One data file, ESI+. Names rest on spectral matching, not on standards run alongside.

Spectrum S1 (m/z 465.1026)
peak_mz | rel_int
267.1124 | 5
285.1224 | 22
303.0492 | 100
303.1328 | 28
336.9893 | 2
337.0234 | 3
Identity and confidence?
Ion formula C21H21O12+; adduct and structure open. Likely class: Flavonoids. Estimated probability 0.99. Retention 1.9 min.
Annotated peaks: 303.0492 C15H11O7+

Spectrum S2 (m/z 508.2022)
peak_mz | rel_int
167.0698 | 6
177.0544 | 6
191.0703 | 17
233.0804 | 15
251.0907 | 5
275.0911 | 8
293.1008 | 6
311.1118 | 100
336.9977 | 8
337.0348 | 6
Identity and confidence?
Ion C21H34NO13+, likely [M+NH4]+ of C21H30O13; structure open. Estimated probability 0.94. Retention 2.0 min.
Annotated peaks: 167.0698 C9H11O3+; 177.0544 C10H9O3+; 191.0703 C11H11O3+; 233.0804 C13H13O4+; 251.0907 C13H15O5+; 275.0911 C15H15O5+; 311.1118 C15H19O7+

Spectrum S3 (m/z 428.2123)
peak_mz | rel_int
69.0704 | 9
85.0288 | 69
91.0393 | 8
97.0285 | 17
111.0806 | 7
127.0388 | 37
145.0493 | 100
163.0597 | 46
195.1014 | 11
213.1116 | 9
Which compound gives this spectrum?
Ion C17H34NO11+, likely [M+NH4]+ of C17H30O11; structure open. Likely class: Fatty Acyls. Estimated probability 0.99. Retention 3.2 min.
Annotated peaks: 69.0704 C5H9+; 85.0288 C4H5O2+; 91.0393 C3H7O3+; 97.0285 C5H5O2+; 111.0806 C7H11O+; 127.0388 C6H7O3+; 145.0493 C6H9O4+; 163.0597 C6H11O5+; 195.1014 C11H15O3+; 213.1116 C11H17O4+
Ranked candidates for C17H30O11 [M+NH4]+: CC(C)=CCOC1OC(COC2OC(CO)C(O)C(O)C2O)C(O)C(O)C1O (0.27); Lentztrehalose B, CC(C)=CCOC1C(CO)OC(OC2OC(CO)C(O)C(O)C2O)C(O)C1O (0.03); something else (0.70)

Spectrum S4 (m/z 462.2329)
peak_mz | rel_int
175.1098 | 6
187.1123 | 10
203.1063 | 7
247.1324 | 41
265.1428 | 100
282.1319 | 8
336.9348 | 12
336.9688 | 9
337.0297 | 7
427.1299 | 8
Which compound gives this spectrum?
Ion C21H36NO10+, likely [M+NH4]+ of C21H32O10; structure open. Likely class: Prenol lipids. Estimated probability 0.91. Retention 3.4 min.
Annotated peaks: 187.1123 C13H15O+; 203.1063 C13H15O2+; 247.1324 C15H19O3+; 265.1428 C15H21O4+
Ranked candidates for C21H32O10 [M+NH4]+: dihydrophaseic acid 4-O-glucoside, CC(C=CC1(O)C2(C)COC1(C)CC(OC1OC(CO)C(O)C(O)C1O)C2)=CC(=O)O (0.33); CC1C2(OC3OC(CO)C(O)C(O)C3O)CC34CC(=O)OC3(CC(O)C4C)C1(C)CO2 (0.11); something else (0.56)

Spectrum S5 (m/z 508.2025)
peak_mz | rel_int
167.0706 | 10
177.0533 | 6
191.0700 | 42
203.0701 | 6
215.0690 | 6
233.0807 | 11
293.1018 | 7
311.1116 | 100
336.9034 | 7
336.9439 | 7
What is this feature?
Ion C21H34NO13+, likely [M+NH4]+ of C21H30O13; structure open. Estimated probability 0.94. Retention 3.5 min.
Annotated peaks: 167.0706 C9H11O3+; 191.0700 C11H11O3+; 203.0701 C12H11O3+; 233.0807 C13H13O4+; 311.1116 C15H19O7+

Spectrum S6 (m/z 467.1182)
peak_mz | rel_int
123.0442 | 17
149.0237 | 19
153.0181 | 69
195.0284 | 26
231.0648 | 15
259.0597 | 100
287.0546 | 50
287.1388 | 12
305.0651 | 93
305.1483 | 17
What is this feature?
[M+H]+ of Taxifolin 7-glucoside (C21H22O12); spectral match. O=C1c2c(O)cc(OC3OC(CO)C(O)C(O)C3O)cc2OC(c2ccc(O)c(O)c2)C1O A positional isomer or stereoisomer could give the same spectrum. Compound class: Phenylpropanoids and polyketides > Flavonoids. Retention 3.5 min.
Annotated peaks: 123.0442 C7H7O2+; 149.0237 C8H5O3+; 153.0181 C7H5O4+; 195.0284 C9H7O5+; 231.0648 C13H11O4+; 259.0597 C14H11O5+; 287.0546 C15H11O6+; 305.0651 C15H13O7+

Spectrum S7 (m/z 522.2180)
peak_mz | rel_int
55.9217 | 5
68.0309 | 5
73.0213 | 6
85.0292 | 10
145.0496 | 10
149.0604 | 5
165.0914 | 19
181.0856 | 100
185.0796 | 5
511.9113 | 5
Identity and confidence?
Ion C22H36NO13+, likely [M+NH4]+ of C22H32O13; structure open. Estimated probability 0.96. Retention 3.7 min.
Annotated peaks: 85.0292 C4H5O2+; 145.0496 C6H9O4+; 149.0604 C9H9O2+; 165.0914 C10H13O2+; 181.0856 C10H13O3+

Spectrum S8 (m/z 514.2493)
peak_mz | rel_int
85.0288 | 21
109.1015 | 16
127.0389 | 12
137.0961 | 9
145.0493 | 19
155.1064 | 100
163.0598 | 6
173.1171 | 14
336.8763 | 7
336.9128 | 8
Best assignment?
Ion C21H40NO13+, likely [M+NH4]+ of C21H36O13; structure open. Estimated probability 0.99. Retention 3.7 min.
Annotated peaks: 85.0288 C4H5O2+; 109.1015 C8H13+; 127.0389 C6H7O3+; 137.0961 C9H13O+; 145.0493 C6H9O4+; 155.1064 C9H15O2+; 163.0598 C6H11O5+; 173.1171 C9H17O3+

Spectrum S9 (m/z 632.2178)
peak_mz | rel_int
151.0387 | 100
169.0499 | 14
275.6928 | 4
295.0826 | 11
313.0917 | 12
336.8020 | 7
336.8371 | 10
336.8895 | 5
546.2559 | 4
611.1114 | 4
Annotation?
Ion C27H38NO16+, likely [M+NH4]+ of C27H34O16; structure open. Likely class: Tannins. Estimated probability 0.97. Retention 3.7 min.
Annotated peaks: 151.0387 C8H7O3+; 169.0499 C8H9O4+; 295.0826 C14H15O7+; 313.0917 C14H17O8+

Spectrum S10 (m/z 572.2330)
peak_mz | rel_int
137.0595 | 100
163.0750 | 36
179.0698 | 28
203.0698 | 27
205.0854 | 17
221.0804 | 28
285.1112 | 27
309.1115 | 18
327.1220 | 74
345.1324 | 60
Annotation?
Ion C26H38NO13+, likely [M+NH4]+ of C26H34O13; structure open. Estimated probability 0.96. Retention 3.7 min.
Annotated peaks: 137.0595 C8H9O2+; 163.0750 C10H11O2+; 179.0698 C10H11O3+; 203.0698 C12H11O3+; 205.0854 C12H13O3+; 221.0804 C12H13O4+; 285.1112 C17H17O4+; 309.1115 C19H17O4+; 345.1324 C19H21O6+

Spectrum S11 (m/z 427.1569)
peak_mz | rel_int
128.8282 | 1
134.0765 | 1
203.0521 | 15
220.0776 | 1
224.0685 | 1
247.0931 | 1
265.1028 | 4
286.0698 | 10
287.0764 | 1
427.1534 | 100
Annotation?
Unassigned. Retention 3.8 min.

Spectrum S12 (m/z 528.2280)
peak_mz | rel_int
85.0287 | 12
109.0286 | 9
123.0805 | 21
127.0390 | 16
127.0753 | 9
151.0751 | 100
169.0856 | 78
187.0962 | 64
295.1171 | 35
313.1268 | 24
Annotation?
Ion C21H38NO14+, likely [M+NH4]+ of C21H34O14; structure open. Likely class: Prenol lipids. Estimated probability 0.99. Retention 3.9 min.
Annotated peaks: 85.0287 C4H5O2+; 109.0286 C6H5O2+; 123.0805 C8H11O+; 127.0390 C6H7O3+; 127.0753 C7H11O2+; 151.0751 C9H11O2+; 169.0856 C9H13O3+; 187.0962 C9H15O4+

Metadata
Organism or sample type: Notocactus
MS platform: Orbitrap Fusion
Setting: botanical garden, adult live plants
Material: stem
Project: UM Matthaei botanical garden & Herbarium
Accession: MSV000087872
